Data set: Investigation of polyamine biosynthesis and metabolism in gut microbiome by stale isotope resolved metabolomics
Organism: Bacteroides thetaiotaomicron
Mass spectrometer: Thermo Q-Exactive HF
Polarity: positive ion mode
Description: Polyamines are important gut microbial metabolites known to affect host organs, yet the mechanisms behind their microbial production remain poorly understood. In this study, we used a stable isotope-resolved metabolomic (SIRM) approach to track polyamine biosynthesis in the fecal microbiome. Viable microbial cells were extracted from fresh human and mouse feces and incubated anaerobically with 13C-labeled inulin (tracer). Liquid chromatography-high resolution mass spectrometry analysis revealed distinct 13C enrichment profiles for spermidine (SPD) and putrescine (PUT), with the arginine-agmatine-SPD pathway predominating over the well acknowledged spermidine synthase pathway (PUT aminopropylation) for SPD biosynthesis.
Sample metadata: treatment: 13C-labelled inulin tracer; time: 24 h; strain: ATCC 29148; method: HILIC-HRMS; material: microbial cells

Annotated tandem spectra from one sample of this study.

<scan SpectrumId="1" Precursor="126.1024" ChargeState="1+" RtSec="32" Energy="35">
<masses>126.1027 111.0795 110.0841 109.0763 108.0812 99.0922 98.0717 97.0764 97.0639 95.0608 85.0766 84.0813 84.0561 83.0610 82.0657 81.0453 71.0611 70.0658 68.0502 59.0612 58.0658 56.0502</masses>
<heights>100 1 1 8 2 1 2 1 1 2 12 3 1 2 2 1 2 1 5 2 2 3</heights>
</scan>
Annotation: Ion formula C6H12N3+; adduct and structure open.
Annotated peaks: m/z 56.0502 C3H6N+ (C3H6N2 lost) | m/z 58.0658 C3H8N+ (C3H4N2 lost) | m/z 59.0612 C2H7N2+ (C4H5N lost) | m/z 68.0502 C4H6N+ (C2H6N2 lost) | m/z 70.0658 C4H8N+ (C2H4N2 lost) | m/z 71.0611 C3H7N2+ (C3H5N lost) | m/z 81.0453 C4H5N2+ (C2H7N lost) | m/z 82.0657 C5H8N+ (CH4N2 lost) | m/z 83.0610 C4H7N2+ (C2H5N lost) | m/z 84.0561 C3H6N3+ (C3H6 lost) | m/z 84.0813 C5H10N+ (CH2N2 lost) | m/z 85.0766 C4H9N2+ (C2H3N lost) | m/z 95.0608 C5H7N2+ (CH5N lost) | m/z 97.0764 C5H9N2+ (CH3N lost) | m/z 98.0717 C4H8N3+ (C2H4 lost) | m/z 99.0922 C5H11N2+ (HCN lost) | m/z 109.0763 C6H9N2+ (NH3 lost) | m/z 126.1027 precursor

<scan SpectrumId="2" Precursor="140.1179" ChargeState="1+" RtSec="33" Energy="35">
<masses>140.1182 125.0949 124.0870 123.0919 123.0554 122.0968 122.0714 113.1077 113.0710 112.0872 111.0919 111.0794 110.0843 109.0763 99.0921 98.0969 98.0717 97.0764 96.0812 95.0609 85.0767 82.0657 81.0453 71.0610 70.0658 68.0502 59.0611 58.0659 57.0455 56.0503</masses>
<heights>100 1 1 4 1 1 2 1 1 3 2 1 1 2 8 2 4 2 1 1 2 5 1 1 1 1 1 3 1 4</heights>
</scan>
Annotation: Ion formula C7H14N3+; adduct and structure open.
Annotated peaks: m/z 56.0503 C3H6N+ (C4H8N2 lost) | m/z 57.0455 C2H5N2+ (C5H9N lost) | m/z 58.0659 C3H8N+ (C4H6N2 lost) | m/z 59.0611 C2H7N2+ (C5H7N lost) | m/z 68.0502 C4H6N+ (C3H8N2 lost) | m/z 70.0658 C4H8N+ (C3H6N2 lost) | m/z 71.0610 C3H7N2+ (C4H7N lost) | m/z 81.0453 C4H5N2+ (C3H9N lost) | m/z 82.0657 C5H8N+ (C2H6N2 lost) | m/z 85.0767 C4H9N2+ (C3H5N lost) | m/z 95.0609 C5H7N2+ (C2H7N lost) | m/z 96.0812 C6H10N+ (CH4N2 lost) | m/z 97.0764 C5H9N2+ (C2H5N lost) | m/z 98.0717 C4H8N3+ (C3H6 lost) | m/z 98.0969 C6H12N+ (CH2N2 lost) | m/z 99.0921 C5H11N2+ (C2H3N lost) | m/z 109.0763 C6H9N2+ (CH5N lost) | m/z 111.0919 C6H11N2+ (CH3N lost) | m/z 112.0872 C5H10N3+ (C2H4 lost) | m/z 113.1077 C6H13N2+ (HCN lost) | m/z 123.0919 C7H11N2+ (NH3 lost) | m/z 124.0870 C6H10N3+ (CH4 lost) | m/z 140.1182 precursor

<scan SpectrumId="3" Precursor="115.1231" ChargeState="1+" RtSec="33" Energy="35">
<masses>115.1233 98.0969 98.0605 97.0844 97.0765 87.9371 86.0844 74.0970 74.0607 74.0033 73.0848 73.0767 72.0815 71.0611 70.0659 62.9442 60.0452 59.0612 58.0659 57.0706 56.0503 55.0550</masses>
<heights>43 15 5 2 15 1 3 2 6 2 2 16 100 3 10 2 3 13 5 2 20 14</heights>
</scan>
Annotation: C6H15N2+; most likely C6H14N2 as [M+H]+. No structure assigned.
Annotated peaks: m/z 55.0550 C4H7+ (C2H8N2 lost) | m/z 56.0503 C3H6N+ (C3H9N lost) | m/z 58.0659 C3H8N+ (C3H7N lost) | m/z 59.0612 C2H7N2+ (C4H8 lost) | m/z 70.0659 C4H8N+ (C2H7N lost) | m/z 72.0815 C4H10N+ (C2H5N lost) | m/z 73.0767 C3H9N2+ (C3H6 lost) | m/z 98.0969 C6H12N+ (NH3 lost) | m/z 115.1233 precursor

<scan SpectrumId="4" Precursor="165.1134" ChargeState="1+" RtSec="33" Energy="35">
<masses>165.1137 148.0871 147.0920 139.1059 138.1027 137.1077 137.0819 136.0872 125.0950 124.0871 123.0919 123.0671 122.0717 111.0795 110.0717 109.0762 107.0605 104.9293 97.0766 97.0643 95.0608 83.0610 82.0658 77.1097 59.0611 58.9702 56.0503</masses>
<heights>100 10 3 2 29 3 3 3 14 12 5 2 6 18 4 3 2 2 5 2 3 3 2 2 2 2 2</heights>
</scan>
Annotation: Ion formula C8H13N4+; adduct and structure open.
Annotated peaks: m/z 56.0503 C3H6N+ | m/z 59.0611 C2H7N2+ | m/z 82.0658 C5H8N+ (C3H5N3 lost) | m/z 83.0610 C4H7N2+ (C4H6N2 lost) | m/z 95.0608 C5H7N2+ (C3H6N2 lost) | m/z 97.0766 C5H9N2+ (C3H4N2 lost) | m/z 107.0605 C6H7N2+ (C2H6N2 lost) | m/z 109.0762 C6H9N2+ (C2H4N2 lost) | m/z 110.0717 C5H8N3+ (C3H5N lost) | m/z 122.0717 C6H8N3+ (C2H5N lost) | m/z 123.0671 C5H7N4+ (C3H6 lost) | m/z 123.0919 C7H11N2+ (CH2N2 lost) | m/z 124.0871 C6H10N3+ (C2H3N lost) | m/z 136.0872 C7H10N3+ (CH3N lost) | m/z 137.0819 C6H9N4+ (C2H4 lost) | m/z 138.1027 C7H12N3+ (HCN lost) | m/z 148.0871 C8H10N3+ (NH3 lost) | m/z 165.1137 precursor

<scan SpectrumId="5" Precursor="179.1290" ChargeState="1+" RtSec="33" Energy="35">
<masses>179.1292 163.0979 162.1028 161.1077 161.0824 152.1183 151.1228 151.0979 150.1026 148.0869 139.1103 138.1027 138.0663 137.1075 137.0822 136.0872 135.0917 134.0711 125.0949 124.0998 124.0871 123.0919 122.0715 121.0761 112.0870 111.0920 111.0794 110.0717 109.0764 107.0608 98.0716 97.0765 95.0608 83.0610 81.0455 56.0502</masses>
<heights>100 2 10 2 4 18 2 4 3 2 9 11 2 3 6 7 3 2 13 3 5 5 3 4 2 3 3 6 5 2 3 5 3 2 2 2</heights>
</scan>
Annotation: Ion formula C9H15N4+; adduct and structure open.
Annotated peaks: m/z 56.0502 C3H6N+ | m/z 81.0455 C4H5N2+ (C5H10N2 lost) | m/z 83.0610 C4H7N2+ (C5H8N2 lost) | m/z 95.0608 C5H7N2+ (C4H8N2 lost) | m/z 97.0765 C5H9N2+ (C4H6N2 lost) | m/z 98.0716 C4H8N3+ (C5H7N lost) | m/z 107.0608 C6H7N2+ (C3H8N2 lost) | m/z 109.0764 C6H9N2+ (C3H6N2 lost) | m/z 110.0717 C5H8N3+ (C4H7N lost) | m/z 111.0920 C6H11N2+ (C3H4N2 lost) | m/z 112.0870 C5H10N3+ (C4H5N lost) | m/z 121.0761 C7H9N2+ (C2H6N2 lost) | m/z 122.0715 C6H8N3+ (C3H7N lost) | m/z 123.0919 C7H11N2+ (C2H4N2 lost) | m/z 124.0871 C6H10N3+ (C3H5N lost) | m/z 134.0711 C7H8N3+ (C2H7N lost) | m/z 135.0917 C8H11N2+ (CH4N2 lost) | m/z 136.0872 C7H10N3+ (C2H5N lost) | m/z 137.0822 C6H9N4+ (C3H6 lost) | m/z 137.1075 C8H13N2+ (CH2N2 lost) | m/z 138.1027 C7H12N3+ (C2H3N lost) | m/z 148.0869 C8H10N3+ (CH5N lost) | m/z 150.1026 C8H12N3+ (CH3N lost) | m/z 151.0979 C7H11N4+ (C2H4 lost) | m/z 152.1183 C8H14N3+ (HCN lost) | m/z 162.1028 C9H12N3+ (NH3 lost) | m/z 163.0979 C8H11N4+ (CH4 lost) | m/z 179.1292 precursor

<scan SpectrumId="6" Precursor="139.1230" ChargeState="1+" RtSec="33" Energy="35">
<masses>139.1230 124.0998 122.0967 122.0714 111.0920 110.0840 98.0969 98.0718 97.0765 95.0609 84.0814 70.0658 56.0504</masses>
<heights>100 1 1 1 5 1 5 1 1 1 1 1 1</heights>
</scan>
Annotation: Ion formula C8H15N2+; adduct and structure open.
Annotated peaks: m/z 56.0504 C3H6N+ (C5H9N lost) | m/z 70.0658 C4H8N+ (C4H7N lost) | m/z 84.0814 C5H10N+ (C3H5N lost) | m/z 95.0609 C5H7N2+ (C3H8 lost) | m/z 97.0765 C5H9N2+ (C3H6 lost) | m/z 98.0969 C6H12N+ (C2H3N lost) | m/z 111.0920 C6H11N2+ (C2H4 lost) | m/z 122.0967 C8H12N+ (NH3 lost) | m/z 139.1230 precursor

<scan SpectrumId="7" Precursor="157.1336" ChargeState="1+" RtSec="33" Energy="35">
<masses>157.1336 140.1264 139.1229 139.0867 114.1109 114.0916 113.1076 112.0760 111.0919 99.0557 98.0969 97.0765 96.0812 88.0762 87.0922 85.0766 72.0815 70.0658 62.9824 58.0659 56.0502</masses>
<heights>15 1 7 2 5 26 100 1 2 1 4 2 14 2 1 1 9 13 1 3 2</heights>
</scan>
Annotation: C8H17N2O+; most likely C8H16N2O as [M+H]+. No structure assigned.
Annotated peaks: m/z 70.0658 C4H8N+ (C4H9NO lost) | m/z 72.0815 C4H10N+ (C4H7NO lost) | m/z 96.0812 C6H10N+ (C2H7NO lost) | m/z 98.0969 C6H12N+ (C2H5NO lost) | m/z 113.1076 C6H13N2+ (C2H4O lost) | m/z 114.0916 C6H12NO+ (C2H5N lost) | m/z 139.1229 C8H15N2+ (H2O lost) | m/z 157.1336 precursor

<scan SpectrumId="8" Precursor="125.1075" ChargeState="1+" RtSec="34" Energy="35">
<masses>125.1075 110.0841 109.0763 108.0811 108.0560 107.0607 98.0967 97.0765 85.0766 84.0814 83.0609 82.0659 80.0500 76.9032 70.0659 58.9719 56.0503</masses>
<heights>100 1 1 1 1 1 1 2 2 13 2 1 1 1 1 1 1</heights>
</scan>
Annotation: Ion formula C7H13N2+; adduct and structure open.
Annotated peaks: m/z 56.0503 C3H6N+ (C4H7N lost) | m/z 70.0659 C4H8N+ (C3H5N lost) | m/z 80.0500 C5H6N+ (C2H7N lost) | m/z 82.0659 C5H8N+ (C2H5N lost) | m/z 83.0609 C4H7N2+ (C3H6 lost) | m/z 84.0814 C5H10N+ (C2H3N lost) | m/z 85.0766 C4H9N2+ (C3H4 lost) | m/z 97.0765 C5H9N2+ (C2H4 lost) | m/z 98.0967 C6H12N+ (HCN lost) | m/z 108.0811 C7H10N+ (NH3 lost) | m/z 109.0763 C6H9N2+ (CH4 lost) | m/z 125.1075 precursor

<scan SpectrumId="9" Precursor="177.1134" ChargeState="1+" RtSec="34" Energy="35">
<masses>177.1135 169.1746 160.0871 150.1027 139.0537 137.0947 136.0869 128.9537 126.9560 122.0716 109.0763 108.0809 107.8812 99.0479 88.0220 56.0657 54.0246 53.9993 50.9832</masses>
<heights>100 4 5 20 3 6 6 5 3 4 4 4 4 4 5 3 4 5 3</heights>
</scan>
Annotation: Ion formula C9H13N4+; adduct and structure open.
Annotated peaks: m/z 108.0809 C7H10N+ (C2H3N3 lost) | m/z 109.0763 C6H9N2+ (C3H4N2 lost) | m/z 122.0716 C6H8N3+ (C3H5N lost) | m/z 136.0869 C7H10N3+ (C2H3N lost) | m/z 137.0947 C7H11N3+• | m/z 150.1027 C8H12N3+ (HCN lost) | m/z 160.0871 C9H10N3+ (NH3 lost) | m/z 177.1135 precursor

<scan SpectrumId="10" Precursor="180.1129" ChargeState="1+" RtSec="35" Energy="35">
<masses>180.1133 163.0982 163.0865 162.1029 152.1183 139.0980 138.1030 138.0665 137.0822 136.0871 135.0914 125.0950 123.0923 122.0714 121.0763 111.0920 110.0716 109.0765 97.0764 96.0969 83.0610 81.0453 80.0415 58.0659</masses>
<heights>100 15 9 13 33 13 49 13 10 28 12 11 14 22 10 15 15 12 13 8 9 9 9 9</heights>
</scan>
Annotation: Ion formula C9H14N3O+; adduct and structure open.
Annotated peaks: m/z 58.0659 C3H8N+ | m/z 81.0453 C4H5N2+ (C5H9NO lost) | m/z 83.0610 C4H7N2+ (C5H7NO lost) | m/z 97.0764 C5H9N2+ (C4H5NO lost) | m/z 109.0765 C6H9N2+ (C3H5NO lost) | m/z 110.0716 C5H8N3+ (C4H6O lost) | m/z 111.0920 C6H11N2+ (C3H3NO lost) | m/z 121.0763 C7H9N2+ (C2H5NO lost) | m/z 122.0714 C6H8N3+ (C3H6O lost) | m/z 123.0923 C7H11N2+ (C2H3NO lost) | m/z 135.0914 C8H11N2+ (CH3NO lost) | m/z 136.0871 C7H10N3+ (C2H4O lost) | m/z 138.0665 C6H8N3O+ (C3H6 lost) | m/z 138.1030 C7H12N3+ (C2H2O lost) | m/z 152.1183 C8H14N3+ (CO lost) | m/z 162.1029 C9H12N3+ (H2O lost) | m/z 163.0865 C9H11N2O+ (NH3 lost) | m/z 180.1133 precursor

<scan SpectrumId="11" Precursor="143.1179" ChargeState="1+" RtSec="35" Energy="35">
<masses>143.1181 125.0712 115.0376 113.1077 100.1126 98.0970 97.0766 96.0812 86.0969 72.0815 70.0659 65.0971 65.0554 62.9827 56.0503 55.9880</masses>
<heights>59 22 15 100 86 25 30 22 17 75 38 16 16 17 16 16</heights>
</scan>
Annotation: Ion formula C7H15N2O+; adduct and structure open.
Annotated peaks: m/z 56.0503 C3H6N+ (C4H9NO lost) | m/z 70.0659 C4H8N+ (C3H7NO lost) | m/z 72.0815 C4H10N+ (C3H5NO lost) | m/z 86.0969 C5H12N+ (C2H3NO lost) | m/z 96.0812 C6H10N+ (CH5NO lost) | m/z 97.0766 C5H9N2+ (C2H6O lost) | m/z 98.0970 C6H12N+ (CH3NO lost) | m/z 100.1126 C6H14N+ (HNCO lost) | m/z 113.1077 C6H13N2+ (CH2O lost) | m/z 143.1181 precursor

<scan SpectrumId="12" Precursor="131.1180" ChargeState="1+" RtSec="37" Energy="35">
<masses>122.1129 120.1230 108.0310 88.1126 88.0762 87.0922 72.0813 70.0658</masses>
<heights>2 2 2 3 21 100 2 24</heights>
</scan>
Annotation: Ion formula C6H15N2O+; adduct and structure open.
Annotated peaks: m/z 70.0658 C4H8N+ (C2H7NO lost) | m/z 87.0922 C4H11N2+ (C2H4O lost) | m/z 88.0762 C4H10NO+ (C2H5N lost)

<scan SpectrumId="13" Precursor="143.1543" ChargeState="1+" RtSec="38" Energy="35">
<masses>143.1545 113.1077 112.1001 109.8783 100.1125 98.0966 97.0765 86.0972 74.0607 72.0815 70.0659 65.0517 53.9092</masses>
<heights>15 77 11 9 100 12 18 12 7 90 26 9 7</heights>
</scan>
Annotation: Ion formula C8H19N2+; adduct and structure open.
Annotated peaks: m/z 70.0659 C4H8N+ (C4H11N lost) | m/z 72.0815 C4H10N+ (C4H9N lost) | m/z 86.0972 C5H12N+ (C3H7N lost) | m/z 98.0966 C6H12N+ (C2H7N lost) | m/z 100.1125 C6H14N+ (C2H5N lost) | m/z 113.1077 C6H13N2+ (C2H6 lost) | m/z 143.1545 precursor

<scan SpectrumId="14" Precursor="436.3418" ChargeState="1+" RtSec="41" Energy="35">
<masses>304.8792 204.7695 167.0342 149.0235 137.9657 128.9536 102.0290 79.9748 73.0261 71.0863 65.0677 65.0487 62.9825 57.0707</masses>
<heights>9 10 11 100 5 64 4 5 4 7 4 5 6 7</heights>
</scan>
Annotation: Ion formula C26H46NO4+; adduct and structure open.
Possible structures for C26H42O4 [M+NH4]+ (probability): Dinonyl phthalate, CCCCCCCCCOC(=O)c1ccccc1C(=O)OCCCCCCCCC (0.14) | Octyl decyl phthalate, CCCCCCCCCCOC(=O)c1ccccc1C(=O)OCCCCCCCC (0.06) | 2-octadecoxycarbonylbenzoic acid, CCCCCCCCCCCCCCCCCCOC(=O)c1ccccc1C(=O)O (0.05) | other (0.75)
Annotated peaks: m/z 57.0707 C4H9+ | m/z 71.0863 C5H11+ | m/z 149.0235 C8H5O3+ | m/z 167.0342 C8H7O4+

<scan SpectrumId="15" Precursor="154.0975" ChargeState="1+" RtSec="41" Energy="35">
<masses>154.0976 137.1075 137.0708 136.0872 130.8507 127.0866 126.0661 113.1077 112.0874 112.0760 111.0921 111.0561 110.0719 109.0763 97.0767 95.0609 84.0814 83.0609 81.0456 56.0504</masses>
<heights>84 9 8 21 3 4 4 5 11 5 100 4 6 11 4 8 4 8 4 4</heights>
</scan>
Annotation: C7H12N3O+; most likely C7H11N3O as [M+H]+. No structure assigned.
Annotated peaks: m/z 83.0609 C4H7N2+ (C3H5NO lost) | m/z 95.0609 C5H7N2+ (C2H5NO lost) | m/z 109.0763 C6H9N2+ (CH3NO lost) | m/z 110.0719 C5H8N3+ (C2H4O lost) | m/z 111.0561 C5H7N2O+ (C2H5N lost) | m/z 111.0921 C6H11N2+ (HNCO lost) | m/z 112.0760 C6H10NO+ (CH2N2 lost) | m/z 112.0874 C5H10N3+ (C2H2O lost) | m/z 126.0661 C5H8N3O+ (C2H4 lost) | m/z 136.0872 C7H10N3+ (H2O lost) | m/z 137.0708 C7H9N2O+ (NH3 lost) | m/z 154.0976 precursor

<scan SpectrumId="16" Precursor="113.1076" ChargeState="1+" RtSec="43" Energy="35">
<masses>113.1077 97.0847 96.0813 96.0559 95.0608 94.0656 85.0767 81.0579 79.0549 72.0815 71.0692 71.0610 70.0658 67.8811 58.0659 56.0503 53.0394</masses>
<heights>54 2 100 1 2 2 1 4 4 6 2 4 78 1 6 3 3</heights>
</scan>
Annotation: C6H13N2+; most likely C6H12N2 as [M+H]+. No structure assigned.
Annotated peaks: m/z 58.0659 C3H8N+ (C3H5N lost) | m/z 70.0658 C4H8N+ (C2H5N lost) | m/z 72.0815 C4H10N+ (C2H3N lost) | m/z 96.0813 C6H10N+ (NH3 lost) | m/z 113.1077 precursor

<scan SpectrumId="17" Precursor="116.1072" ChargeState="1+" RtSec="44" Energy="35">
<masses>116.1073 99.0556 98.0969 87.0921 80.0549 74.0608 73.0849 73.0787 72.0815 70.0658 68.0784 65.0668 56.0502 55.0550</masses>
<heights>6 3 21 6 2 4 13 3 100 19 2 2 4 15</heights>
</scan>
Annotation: Ion formula C6H14NO+; adduct and structure open.
Annotated peaks: m/z 55.0550 C4H7+ (C2H7NO lost) | m/z 70.0658 C4H8N+ (C2H6O lost) | m/z 72.0815 C4H10N+ (C2H4O lost) | m/z 74.0608 C3H8NO+ (C3H6 lost) | m/z 98.0969 C6H12N+ (H2O lost) | m/z 116.1073 precursor

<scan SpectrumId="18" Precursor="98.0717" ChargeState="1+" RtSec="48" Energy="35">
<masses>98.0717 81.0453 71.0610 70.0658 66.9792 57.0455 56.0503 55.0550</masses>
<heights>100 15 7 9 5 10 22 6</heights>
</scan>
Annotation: Ion formula C4H8N3+; adduct and structure open.
Annotated peaks: m/z 56.0503 C3H6N+ (CH2N2 lost) | m/z 57.0455 C2H5N2+ (C2H3N lost) | m/z 71.0610 C3H7N2+ (HCN lost) | m/z 81.0453 C4H5N2+ (NH3 lost) | m/z 98.0717 precursor
